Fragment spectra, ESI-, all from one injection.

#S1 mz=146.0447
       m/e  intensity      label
   146.045        324 C5H8NO4- precursor
   129.019         76 C5H5O4- (NH3 lost)
   128.035        469 C5H6NO3- (H2O lost)
   102.055        999 C4H8NO2- (CO2 lost)
    89.023        215 C3H5O3- (C2H3NO lost)
    85.028         55 C4H5O2- (CH3NO2 lost)
Result: Ion formula C5H8NO4-; adduct and structure open. Class: Carboxylic acids and derivatives.

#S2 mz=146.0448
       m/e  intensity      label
   146.045        311 C5H8NO4- precursor
   128.035        454 C5H6NO3- (H2O lost)
   102.055        999 C4H8NO2- (CO2 lost)
    89.023        472 C3H5O3- (C2H3NO lost)
Result: Ion formula C5H8NO4-; adduct and structure open. Class: Carboxylic acids and derivatives.

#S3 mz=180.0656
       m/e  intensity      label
   180.066        999 C9H10NO3- precursor
   164.042         53
   163.038        890 C9H7O3- (NH3 lost)
   161.045        130
   119.048        628 C8H7O- (CH3NO2 lost)
    99.008         53
    96.968         65
    93.034        223 C6H5O- (C3H5NO2 lost)
    89.023         69
    87.007        205
    78.958         62
    72.008        302 C2H2NO2-
    71.012         75
    59.013        131  C2H3O2-
Result: Formula C9H11NO3, ion [M-H]-. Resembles Tyrosine (NC(Cc1ccc(O)cc1)C(=O)O) but not peak for peak; possibly an isomer. Ambiguous: 3-Hydroxyphenylalanine (NC(Cc1cccc(O)c1)C(=O)O) fits too. Compound class: Organic acids and derivatives > Carboxylic acids and derivatives. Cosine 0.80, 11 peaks.

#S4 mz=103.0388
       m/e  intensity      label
   103.039        648 C4H7O3- precursor
    85.028         70 C4H5O2- (H2O lost)
    74.024        228
    73.029        999 C3H5O2- (CH2O lost)
    72.008        134
    59.013        458 C2H3O2- (C2H4O lost)
    57.034        380 C3H5O- (CH2O2 lost)
Result: Ion formula C4H7O3-; adduct and structure open.

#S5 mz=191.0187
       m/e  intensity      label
   191.018        101 C6H7O7- precursor
   130.085         82
   129.018         61 C5H5O4- (CH2O3 lost)
   111.007        999 C5H3O3- (CH4O4 lost)
    87.007        457  C3H3O3-
    85.028        305  C4H5O2-
    59.013         44
    57.033         58   C3H5O-
Result: Neutral formula C6H8O7 ([M-H]-); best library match Citric acid, SMILES O=C(O)CC(O)(CC(=O)O)C(=O)O. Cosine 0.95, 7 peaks.

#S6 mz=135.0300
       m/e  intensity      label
   135.031        999 C5H3N4O- precursor
   107.048         51
   107.036        307 C4H3N4- (CO lost)
    99.925         34
    96.968         82
    92.024        787 C4H2N3- (HNCO lost)
    65.013         32 C3HN2- (C2H2N2O lost)
Result: Ion formula C5H3N4O-; adduct and structure open. Class: Imidazopyrimidines.

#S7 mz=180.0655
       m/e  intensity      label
   180.066        999 C9H10NO3- precursor
   164.042         49
   163.038        856 C9H7O3- (NH3 lost)
   120.052         37
   119.049        620 C8H7O- (CH3NO2 lost)
    93.033        216 C6H5O- from *c1ccc(O)cc1
    87.007         60
    74.023         44 C2H4NO2- glycinate
    72.008        313 C2H2NO2-
    59.013         35
Result: [M-H]-, C9H11NO3, NC(Cc1ccc(O)cc1)C(=O)O, Tyrosine [level 2].

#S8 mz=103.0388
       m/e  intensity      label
   103.039        579 C4H7O3- precursor
    85.028         42 C4H5O2- (H2O lost)
    74.024        150
    73.029        999 C3H5O2- (CH2O lost)
    72.008         85
    59.013        426 C2H3O2- (C2H4O lost)
    57.034        310 C3H5O- (CH2O2 lost)
Result: Ion formula C4H7O3-; adduct and structure open.

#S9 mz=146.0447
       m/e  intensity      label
   146.045        314 C5H8NO4- precursor
   128.035        470 C5H6NO3- (H2O lost)
   103.058         44
   102.055        999 C4H8NO2- (CO2 lost)
    89.023        504 C3H5O3- (C2H3NO lost)
    85.029         47 C4H5O2- (CH3NO2 lost)
    59.013         42 C2H3O2- (C3H5NO2 lost)
Result: C5H8NO4-; most likely C5H9NO4 as [M-H]-. No structure assigned. Class: Carboxylic acids and derivatives.
Chance of each structure for C5H9NO4 [M-H]-: glutamic acid, NC(CCC(=O)O)C(=O)O, p=0.43; none of these, p=0.57

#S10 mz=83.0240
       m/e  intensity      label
    83.024        999 C3H3N2O- precursor
    81.034         21
    68.001         14  C2N2O-•
    65.997         18 C3NO- (NH3 lost)
    65.013         65 C3HN2- (H2O lost)
    64.018          5
    63.961         23
    57.034          8
    55.018         17
Result: C3H3N2O-; most likely C3H4N2O as [M-H]-. No structure assigned.
Chance of each structure for C3H4N2O [M-H]-: 1,3-Dihydroimidazol-2-one, O=c1[nH]cc[nH]1, p=0.26; 1,2-dihydropyrazol-3-one, O=c1cc[nH][nH]1, p=0.15; 2,3-diaminocycloprop-2-en-1-one, Nc1c(N)c1=O, p=0.04; OC1C=NN=C1 (in silico), p=0.03; none of these, p=0.52

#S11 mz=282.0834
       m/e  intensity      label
   282.083         79 C10H12N5O5- precursor
   150.041        999 C5H4N5O- from *n1cnc2c(=O)nc(N)[nH]c21
   133.014        132
   130.085         50
Result: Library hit: Guanosine; C10H13N5O5; [M-H]-; Nc1nc(=O)c2ncn(C3OC(CO)C(O)C3O)c2[nH]1. Compound class: Nucleosides, nucleotides, and analogues / Purine nucleosides.

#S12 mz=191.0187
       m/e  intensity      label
   191.018        106 C6H7O7- precursor
   130.085        228
   129.018         68 C5H5O4- (CH2O3 lost)
   111.007        999 C5H3O3- (CH4O4 lost)
    87.007        480  C3H3O3-
    85.028        309  C4H5O2-
    78.958         55
    59.013         93
    57.034         55   C3H5O-
Result: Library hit: Citric acid; C6H8O7; [M-H]-; C(O)(CC(=O)O)(CC(=O)O)C(=O)O. Compound class: Organic acids and derivatives > Carboxylic acids and derivatives. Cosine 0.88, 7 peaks.

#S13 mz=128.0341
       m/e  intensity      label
   128.035        999 C5H6NO3- precursor
    95.021          6
    85.065         13
    85.028         22 C4H5O2- (HNCO lost)
    85.023          5
    84.044         15 C4H6NO- (CO2 lost)
    83.049         14
    82.028         28 C4H4NO- (CH2O2 lost)
    80.964         20
    73.029          6 C3H5O2- (C2HNO lost)
    59.013         11 C2H3O2- (C3H3NO lost)
    57.034         11 C3H5O- (C2HNO2 lost)
Result: Ion formula C5H6NO3-; adduct and structure open.

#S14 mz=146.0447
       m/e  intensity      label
   146.045        350 C5H8NO4- precursor
   128.035        430 C5H6NO3- (H2O lost)
   102.055        999 C4H8NO2- (CO2 lost)
   101.059         57
    89.023        295 C3H5O3- (C2H3NO lost)
    71.049         77 C4H7O- (CHNO3 lost)
    59.013         46 C2H3O2- (C3H5NO2 lost)
Result: C5H8NO4-; most likely C5H9NO4 as [M-H]-. No structure assigned.
Chance of each structure for C5H9NO4 [M-H]-: glutamic acid, NC(CCC(=O)O)C(=O)O, p=0.43; none of these, p=0.57

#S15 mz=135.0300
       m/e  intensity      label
   135.031        999 C5H3N4O- precursor
   107.048         54
   107.035        177 C4H3N4- (CO lost)
    96.968         40
    92.024        695 C4H2N3- (HNCO lost)
Result: Ion formula C5H3N4O-; adduct and structure open. Class: Imidazopyrimidines.

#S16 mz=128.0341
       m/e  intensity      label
   128.035        999 C5H6NO3- precursor
   111.044         13
   101.023          8 C4H5O3- (HCN lost)
    86.023          6 C3H4NO2- (C2H2O lost)
    85.065         14
    85.028         34 C4H5O2- (HNCO lost)
    84.045         13 C4H6NO- (CO2 lost)
    83.049         21
    82.029         33 C4H4NO- (CH2O2 lost)
    80.964         17
    79.956          6
    59.013         17 C2H3O2- (C3H3NO lost)
    57.034         12 C3H5O- (C2HNO2 lost)
Result: Ion formula C5H6NO3-; adduct and structure open.

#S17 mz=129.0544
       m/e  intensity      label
   129.054        840 C6H9O3- precursor
   113.060        286
   111.044        420 C6H7O2- (H2O lost)
   101.023        208 C4H5O3- (C2H4 lost)
    88.039        749
    85.064        374 C5H9O- (CO2 lost)
    85.028        999 C4H5O2- (C2H4O lost)
    84.081        563
    83.049        428 C5H7O- (CH2O2 lost)
    82.065        275
    80.964        420
    73.028        113 C3H5O2- (C3H4O lost)
    59.013        375 C2H3O2- (C4H6O lost)
    57.034        293 C3H5O- (C3H4O2 lost)
Result: Ion formula C6H9O3-; adduct and structure open.

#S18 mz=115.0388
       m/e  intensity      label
   115.039        999 C5H7O3- precursor
    97.930        428
    71.049        626 C4H7O- (CO2 lost)
    66.034         66
    59.013        260 C2H3O2- (C3H4O lost)
Result: C5H7O3-; most likely C5H8O3 as [M-H]-. No structure assigned.
Chance of each structure for C5H8O3 [M-H]-: 3-Oxopentanoic acid, CCC(=O)CC(=O)O, p=0.25; 5-oxopentanoate, O=CCCCC(=O)O, p=0.10; none of these, p=0.65

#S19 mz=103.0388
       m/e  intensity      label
   103.039        598 C4H7O3- precursor
    74.024        132
    73.029        999 C3H5O2- (CH2O lost)
    72.008         72
    59.013        197 C2H3O2- (C2H4O lost)
    57.034        329 C3H5O- (CH2O2 lost)
Result: Ion formula C4H7O3-; adduct and structure open.

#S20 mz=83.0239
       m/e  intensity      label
    83.024        999 C3H3N2O- precursor
    81.034         22
    68.001         11  C2N2O-•
    65.998         23 C3NO- (NH3 lost)
    65.013         65 C3HN2- (H2O lost)
    63.961         13
    55.018         31
Result: C3H3N2O-; most likely C3H4N2O as [M-H]-. No structure assigned.
Chance of each structure for C3H4N2O [M-H]-: 1,3-Dihydroimidazol-2-one, O=c1[nH]cc[nH]1, p=0.26; 1,2-dihydropyrazol-3-one, O=c1cc[nH][nH]1, p=0.15; 2,3-diaminocycloprop-2-en-1-one, Nc1c(N)c1=O, p=0.04; OC1C=NN=C1 (in silico), p=0.03; none of these, p=0.52

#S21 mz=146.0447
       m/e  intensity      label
   146.045        312 C5H8NO4- precursor
   128.035        505 C5H6NO3- (H2O lost)
   118.029         48
   102.055        999 C4H8NO2- (CO2 lost)
   101.059         67
    89.023        313 C3H5O3- (C2H3NO lost)
    83.049         42
    71.049        106 C4H7O- (CHNO3 lost)
    59.013         45 C2H3O2- (C3H5NO2 lost)
Result: C5H8NO4-; most likely C5H9NO4 as [M-H]-. No structure assigned.
Chance of each structure for C5H9NO4 [M-H]-: glutamic acid, NC(CCC(=O)O)C(=O)O, p=0.43; none of these, p=0.57

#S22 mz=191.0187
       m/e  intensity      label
   191.019        103 C6H7O7- precursor
   130.086         54
   129.019         61 C5H5O4- (CH2O3 lost)
   114.055         74
   111.008        999 C5H3O3- (CH4O4 lost)
    87.007        460  C3H3O3-
    85.028        290  C4H5O2-
    78.958        129
    59.013        175
    57.034         55   C3H5O-
Result: C6H8O7, seen as [M-H]-. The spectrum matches Citric acid, C(=O)(O)CC(O)(CC(=O)O)C(=O)O (MSI level 2). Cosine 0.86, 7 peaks.

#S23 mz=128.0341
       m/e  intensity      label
   128.035        999 C5H6NO3- precursor
   111.044         15
   101.023          6 C4H5O3- (HCN lost)
    86.023          9 C3H4NO2- (C2H2O lost)
    85.065         13
    85.029         40 C4H5O2- (HNCO lost)
    84.044         15 C4H6NO- (CO2 lost)
    83.049         19
    82.029         28 C4H4NO- (CH2O2 lost)
    81.033          5
    80.964         21
    59.013         16 C2H3O2- (C3H3NO lost)
    57.034         14 C3H5O- (C2HNO2 lost)
Result: Ion formula C5H6NO3-; adduct and structure open.

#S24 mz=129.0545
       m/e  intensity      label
   129.055        961 C6H9O3- precursor
   111.044        400 C6H7O2- (H2O lost)
   111.007        113
   101.023        164 C4H5O3- (C2H4 lost)
    88.039        342
    86.059        156
    85.065        540 C5H9O- (CO2 lost)
    85.028        999 C4H5O2- (C2H4O lost)
    84.081        166
    83.049        570 C5H7O- (CH2O2 lost)
    80.964        437
    73.028        164 C3H5O2- (C3H4O lost)
    59.013        487 C2H3O2- (C4H6O lost)
    57.034        305 C3H5O- (C3H4O2 lost)
Result: Ion formula C6H9O3-; adduct and structure open.

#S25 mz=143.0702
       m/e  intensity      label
   143.071        999 C7H11O3- precursor
   125.059        290 C7H9O2- (H2O lost)
   125.023        124
   102.054        161
   100.075        133
    99.080        343 C6H11O- (CO2 lost)
    99.044        112 C5H7O2- (C2H4O lost)
    97.064        368 C6H9O- (CH2O2 lost)
    85.028        119 C4H5O2- (C3H6O lost)
    83.049        151 C5H7O- (C2H4O2 lost)
    79.956        146
    71.049        106 C4H7O- (C3H4O2 lost)
    71.013        124 C3H3O2- (C4H8O lost)
    59.013        289 C2H3O2- (C5H8O lost)
Result: Ion formula C7H11O3-; adduct and structure open.

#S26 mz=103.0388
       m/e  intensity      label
   103.039        874 C4H7O3- precursor
    85.029         65 C4H5O2- (H2O lost)
    74.024        210
    73.029        999 C3H5O2- (CH2O lost)
    72.008        142
    59.013        326 C2H3O2- (C2H4O lost)
    57.034        589 C3H5O- (CH2O2 lost)
Result: Ion formula C4H7O3-; adduct and structure open.

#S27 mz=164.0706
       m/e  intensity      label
   164.071        635 C9H10NO2- precursor
   148.047         77
   147.043        999 C9H7O2- (NH3 lost)
   103.054         71 C8H7- (CH3NO2 lost)
    91.055         46 C7H7- (C2H3NO2 lost)
    72.008        361 C2H2NO2- (C7H8 lost)
Result: Ion formula C9H10NO2-; adduct and structure open.

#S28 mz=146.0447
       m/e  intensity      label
   146.045        270 C5H8NO4- precursor
   128.034        490 C5H6NO3- (H2O lost)
   118.029         48
   102.055        999 C4H8NO2- (CO2 lost)
   101.060         56
    89.023        251 C3H5O3- (C2H3NO lost)
    83.049         59
    71.049        105 C4H7O- (CHNO3 lost)
    59.013         47 C2H3O2- acetate or sugar cross-ring ion
Result: [M-H]- of C5H9NO4: glutamic acid, NC(CCC(=O)O)C(=O)O. Class: Carboxylic acids and derivatives.
Chance of each structure for C5H9NO4 [M-H]-: glutamic acid, NC(CCC(=O)O)C(=O)O, p=0.91; none of these, p=0.09

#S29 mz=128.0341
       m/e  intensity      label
   128.035        999 C5H6NO3- precursor
   111.044         15
   101.023          7 C4H5O3- (HCN lost)
    85.065         15
    85.028         29 C4H5O2- (HNCO lost)
    84.045         10 C4H6NO- (CO2 lost)
    83.049         21
    83.013          6 C4H3O2- (CH3NO lost)
    82.029         24 C4H4NO- (CH2O2 lost)
    81.034          6
    80.964         21
    71.013          5 C3H3O2- (C2H3NO lost)
    59.013         21 C2H3O2- (C3H3NO lost)
    57.034         15 C3H5O- (C2HNO2 lost)
Result: Ion formula C5H6NO3-; adduct and structure open.

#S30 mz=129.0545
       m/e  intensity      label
   129.055        999 C6H9O3- precursor
   111.044        480 C6H7O2- (H2O lost)
   111.007        118
   101.023        192 C4H5O3- (C2H4 lost)
    88.039        309
    86.060        130
    85.065        545 C5H9O- (CO2 lost)
    85.029        744 C4H5O2- (C2H4O lost)
    84.081        144
    83.049        619 C5H7O- (CH2O2 lost)
    80.964        476
    73.028        222 C3H5O2- (C3H4O lost)
    59.013        517 C2H3O2- (C4H6O lost)
    57.034        348 C3H5O- (C3H4O2 lost)
Result: Ion formula C6H9O3-; adduct and structure open.

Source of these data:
Source given for the study: Rattus norvegicus
Acquired on: Thermo Q Exactive HF-X Orbitrap
Method: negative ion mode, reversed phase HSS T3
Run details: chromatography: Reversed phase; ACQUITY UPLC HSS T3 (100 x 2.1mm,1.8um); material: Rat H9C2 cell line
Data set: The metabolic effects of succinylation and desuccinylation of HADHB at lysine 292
